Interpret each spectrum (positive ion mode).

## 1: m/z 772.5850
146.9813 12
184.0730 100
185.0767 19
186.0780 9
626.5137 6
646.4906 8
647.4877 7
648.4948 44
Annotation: Ion formula probably C43H83NO8P+. Observed at 22.3 min.

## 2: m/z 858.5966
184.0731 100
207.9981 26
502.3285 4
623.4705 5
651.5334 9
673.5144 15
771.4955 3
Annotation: Lipid PC 42:8 (C50H84NO8P, [M+H]+); chains and positions are not fixed. Confidence 0.95. Observed at 22.7 min.

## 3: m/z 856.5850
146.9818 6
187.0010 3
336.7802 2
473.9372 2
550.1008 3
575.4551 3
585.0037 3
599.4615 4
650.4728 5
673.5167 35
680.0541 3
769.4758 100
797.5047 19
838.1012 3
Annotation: Lipid PC 40:6 (C48H84NO8P, [M+Na]+); chains and positions are not fixed. This ion alone may not settle the call. Confidence 0.90. Observed at 23.2 min.

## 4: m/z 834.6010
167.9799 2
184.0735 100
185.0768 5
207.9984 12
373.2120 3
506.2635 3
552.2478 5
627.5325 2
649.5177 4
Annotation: C48H85NO8P+; most likely C48H84NO8P as [M+H]+. No structure assigned. Confidence 0.95. Observed at 23.3 min.

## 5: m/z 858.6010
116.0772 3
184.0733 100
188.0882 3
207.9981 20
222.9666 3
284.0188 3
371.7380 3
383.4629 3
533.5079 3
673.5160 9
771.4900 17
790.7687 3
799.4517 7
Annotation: Lipid PC 42:8 (C50H84NO8P, [M+H]+); chains and positions are not fixed. Confidence 0.94. Observed at 23.6 min.

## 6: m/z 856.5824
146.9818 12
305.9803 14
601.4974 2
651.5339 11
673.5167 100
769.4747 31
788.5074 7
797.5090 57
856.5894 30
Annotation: Lipid PC 40:6 (C48H84NO8P, [M+Na]+); chains and positions are not fixed. Confidence 0.95. Observed at 23.8 min.

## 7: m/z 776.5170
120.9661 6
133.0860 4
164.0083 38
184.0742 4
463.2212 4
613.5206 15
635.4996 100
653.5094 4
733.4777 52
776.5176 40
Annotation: C42H76NNaO8P+; most likely C42H76NO8P as [M+Na]+. No structure assigned. Likely class: Glycerophospholipids. Confidence 0.96. Observed at 24.4 min.

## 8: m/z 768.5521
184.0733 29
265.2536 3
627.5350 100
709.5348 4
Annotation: Composition C43H79NO8P+; not identified further. Likely class: Glycerophospholipids. Confidence 0.97. Observed at 24.5 min.

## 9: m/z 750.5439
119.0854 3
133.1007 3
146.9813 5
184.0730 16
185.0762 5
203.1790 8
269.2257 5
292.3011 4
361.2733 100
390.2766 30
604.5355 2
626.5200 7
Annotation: C43H77NO7P+; most likely C43H76NO7P as [M+H]+. No structure assigned. Likely class: Glycerophospholipids. Confidence 0.97. Observed at 24.7 min.

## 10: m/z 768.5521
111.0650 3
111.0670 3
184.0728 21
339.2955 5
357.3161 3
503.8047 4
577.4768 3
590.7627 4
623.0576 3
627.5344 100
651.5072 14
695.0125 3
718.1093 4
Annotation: Composition C43H79NO8P+; not identified further. Confidence 1.00. Observed at 25.0 min.

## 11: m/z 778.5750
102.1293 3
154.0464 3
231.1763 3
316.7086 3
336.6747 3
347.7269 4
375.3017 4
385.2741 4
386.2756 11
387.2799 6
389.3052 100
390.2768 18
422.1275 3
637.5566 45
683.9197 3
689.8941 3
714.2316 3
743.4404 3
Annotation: C45H81NO7P+; most likely C45H80NO7P as [M+H]+. No structure assigned. Likely class: Glycerophospholipids. Confidence 0.96. Observed at 26.1 min.

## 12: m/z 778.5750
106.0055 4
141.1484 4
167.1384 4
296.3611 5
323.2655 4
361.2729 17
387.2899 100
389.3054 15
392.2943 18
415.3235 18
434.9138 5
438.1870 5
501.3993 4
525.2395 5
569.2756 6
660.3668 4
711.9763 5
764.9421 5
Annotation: Composition C45H81NO7P+; not identified further. Likely class: Glycerophospholipids. Confidence 1.00. Observed at 26.6 min.

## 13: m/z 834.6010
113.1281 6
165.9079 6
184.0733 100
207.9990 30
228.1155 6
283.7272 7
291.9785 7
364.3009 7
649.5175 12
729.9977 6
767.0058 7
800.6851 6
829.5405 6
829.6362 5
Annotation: C48H85NO8P+; most likely C48H84NO8P as [M+H]+. No structure assigned. Confidence 0.93. Observed at 27.2 min.

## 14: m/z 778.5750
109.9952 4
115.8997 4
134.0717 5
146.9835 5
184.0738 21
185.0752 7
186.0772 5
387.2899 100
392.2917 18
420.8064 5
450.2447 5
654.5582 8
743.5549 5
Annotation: Composition C45H81NO7P+; not identified further. Confidence 0.97. Observed at 27.2 min.

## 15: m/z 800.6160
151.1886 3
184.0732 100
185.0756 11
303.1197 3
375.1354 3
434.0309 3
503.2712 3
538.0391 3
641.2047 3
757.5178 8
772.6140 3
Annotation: C45H87NO8P+; most likely C45H86NO8P as [M+H]+. No structure assigned. Confidence 0.93. Observed at 27.3 min.

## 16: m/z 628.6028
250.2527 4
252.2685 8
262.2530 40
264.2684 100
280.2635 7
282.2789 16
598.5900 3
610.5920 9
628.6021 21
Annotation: C42H78NO2+; most likely C42H79NO3 as [M+H-H2O]+. No structure assigned. Likely class: Sphingolipids. Confidence 0.99. Observed at 29.0 min.

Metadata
Source: Mus musculus
Acquired on: LTQ Orbitrap Velos
This injection: material: liver; method: positive mode HCD, inclusion list short gradient
Project: MetaboLights MTBLS462 - GNPS Lipid Data Analyzer: Novel lipid species and identification of regio-isomeric lipid species (HCD characterization and regioisomer detection)
